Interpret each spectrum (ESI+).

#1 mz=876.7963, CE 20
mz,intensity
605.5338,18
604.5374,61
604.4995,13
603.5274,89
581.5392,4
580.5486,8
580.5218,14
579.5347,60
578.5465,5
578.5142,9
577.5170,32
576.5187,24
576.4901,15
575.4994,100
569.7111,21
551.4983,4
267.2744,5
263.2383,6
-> Composition C55H106NO6+; not identified further. Class: Glycerolipids. Confidence 1.00. RT = 537 s.
Fragment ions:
  579.5347 = C37H71O4+
  578.5465 = C37H72NO3+
  578.5142 = C36H68NO4+
  577.5170 = C37H69O4+
  576.5187 = C33H70NO6+
  575.4994 = C37H67O4+
  263.2383 = C18H31O+

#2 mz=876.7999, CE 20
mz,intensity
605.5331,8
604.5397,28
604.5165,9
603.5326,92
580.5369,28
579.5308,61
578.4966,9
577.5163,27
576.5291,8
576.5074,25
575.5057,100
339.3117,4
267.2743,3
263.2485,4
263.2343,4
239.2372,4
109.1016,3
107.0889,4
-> Level 3: TG 52:2 | C55H102O6 | [M+NH4]+. Sum composition; the individual chains are not resolved. RT = 538 s.
Fragment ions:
  603.5326 = C39H71O4+
  579.5308 = C37H71O4+
  577.5163 = C37H69O4+
  576.5291 = C37H70NO3+
  575.5057 = C37H67O4+

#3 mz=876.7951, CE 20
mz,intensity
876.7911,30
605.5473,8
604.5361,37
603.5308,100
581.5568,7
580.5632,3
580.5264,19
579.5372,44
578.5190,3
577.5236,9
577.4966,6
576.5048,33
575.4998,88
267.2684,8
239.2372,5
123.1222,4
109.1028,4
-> Composition C55H106NO6+; not identified further. Class: Glycerolipids. Confidence 1.00. RT = 538 s.
Fragment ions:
  876.7911 = precursor
  605.5473 = C39H73O4+
  603.5308 = C39H71O4+
  581.5568 = C37H73O4+
  580.5264 = C36H70NO4+
  579.5372 = C37H71O4+
  577.5236 = C37H69O4+
  575.4998 = C37H67O4+
  267.2684 = C18H35O+
  239.2372 = C16H31O+

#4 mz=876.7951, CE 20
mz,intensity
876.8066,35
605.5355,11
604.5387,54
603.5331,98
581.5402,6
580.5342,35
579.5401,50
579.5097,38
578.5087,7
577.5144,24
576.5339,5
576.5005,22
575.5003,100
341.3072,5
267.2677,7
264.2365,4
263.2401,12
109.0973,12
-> Composition C55H106NO6+; not identified further. Class: Glycerolipids. Confidence 0.99. RT = 539 s.
Fragment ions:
  876.8066 = precursor
  603.5331 = C39H71O4+
  580.5342 = C36H70NO4+
  579.5401 = C37H71O4+
  578.5087 = C36H68NO4+
  577.5144 = C37H69O4+
  576.5339 = C37H70NO3+
  576.5005 = C36H66NO4+
  575.5003 = C37H67O4+
  341.3072 = C21H41O3+
  267.2677 = C18H35O+

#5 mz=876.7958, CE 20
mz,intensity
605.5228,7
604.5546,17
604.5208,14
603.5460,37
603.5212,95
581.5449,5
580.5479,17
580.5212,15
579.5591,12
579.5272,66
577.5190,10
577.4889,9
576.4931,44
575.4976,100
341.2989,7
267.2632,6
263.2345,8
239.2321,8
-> Composition C55H106NO6+; not identified further. Class: Glycerolipids. Confidence 0.96. RT = 539 s.
Fragment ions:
  604.5546 = C35H74NO6+
  581.5449 = C37H73O4+
  577.5190 = C37H69O4+
  577.4889 = C36H65O5+
  576.4931 = C36H66NO4+
  575.4976 = C37H67O4+
  263.2345 = C18H31O+

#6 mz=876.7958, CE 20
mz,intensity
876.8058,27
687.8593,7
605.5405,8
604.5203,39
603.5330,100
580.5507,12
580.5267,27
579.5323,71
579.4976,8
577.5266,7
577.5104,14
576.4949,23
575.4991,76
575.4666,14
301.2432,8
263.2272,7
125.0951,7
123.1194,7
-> Composition C55H106NO6+; not identified further. Class: Glycerolipids. Confidence 0.98. RT = 539 s.
Fragment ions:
  876.8058 = precursor
  603.5330 = C39H71O4+
  580.5267 = C36H70NO4+
  579.5323 = C37H71O4+
  579.4976 = C36H67O5+
  576.4949 = C36H66NO4+
  575.4991 = C37H67O4+
  125.0951 = C8H13O+

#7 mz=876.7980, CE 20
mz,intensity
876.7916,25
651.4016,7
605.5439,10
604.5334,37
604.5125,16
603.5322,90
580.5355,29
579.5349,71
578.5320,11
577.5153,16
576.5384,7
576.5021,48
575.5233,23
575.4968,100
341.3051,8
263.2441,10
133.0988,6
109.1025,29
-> Composition C55H106NO6+; not identified further. Class: Glycerolipids. Confidence 1.00. RT = 540 s.
Fragment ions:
  876.7916 = precursor
  605.5439 = C39H73O4+
  603.5322 = C39H71O4+
  579.5349 = C37H71O4+
  577.5153 = C37H69O4+
  576.5384 = C37H70NO3+
  575.5233 = C34H71O6+
  341.3051 = C21H41O3+
  109.1025 = C8H13+

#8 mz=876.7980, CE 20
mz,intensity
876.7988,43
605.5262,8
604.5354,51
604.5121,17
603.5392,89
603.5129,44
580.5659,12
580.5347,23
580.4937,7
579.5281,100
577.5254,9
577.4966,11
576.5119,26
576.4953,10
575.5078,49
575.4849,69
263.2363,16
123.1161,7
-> Composition C55H106NO6+; not identified further. Class: Glycerolipids. Confidence 0.97. RT = 540 s.
Fragment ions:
  876.7988 = precursor
  604.5354 = C38H70NO4+
  603.5392 = C39H71O4+
  580.5659 = C37H74NO3+
  580.5347 = C36H70NO4+
  580.4937 = C35H66NO5+
  577.5254 = C37H69O4+
  576.4953 = C36H66NO4+
  575.5078 = C37H67O4+
  263.2363 = C18H31O+
  123.1161 = C9H15+

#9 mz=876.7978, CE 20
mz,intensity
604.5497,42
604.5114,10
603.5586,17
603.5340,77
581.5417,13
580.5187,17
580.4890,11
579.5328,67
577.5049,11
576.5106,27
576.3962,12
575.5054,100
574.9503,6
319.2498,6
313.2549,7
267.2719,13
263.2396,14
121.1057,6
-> Composition C55H106NO6+; not identified further. Confidence 0.97. RT = 541 s.
Fragment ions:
  604.5497 = C35H74NO6+
  603.5586 = C36H75O6+
  603.5340 = C39H71O4+
  580.4890 = C35H66NO5+
  579.5328 = C37H71O4+
  575.5054 = C37H67O4+
  319.2498 = C17H35O5+
  313.2549 = C22H33O+
  263.2396 = C18H31O+

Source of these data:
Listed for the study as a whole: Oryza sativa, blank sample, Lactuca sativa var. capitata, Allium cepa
MS platform: Waters Xevo G2 Q-Tof
Run details: cultivar: Samuki shirouri; tissue: leaf, stem; organism: Cucumis melo; growth med: soil (promix and vermiculite)
Title: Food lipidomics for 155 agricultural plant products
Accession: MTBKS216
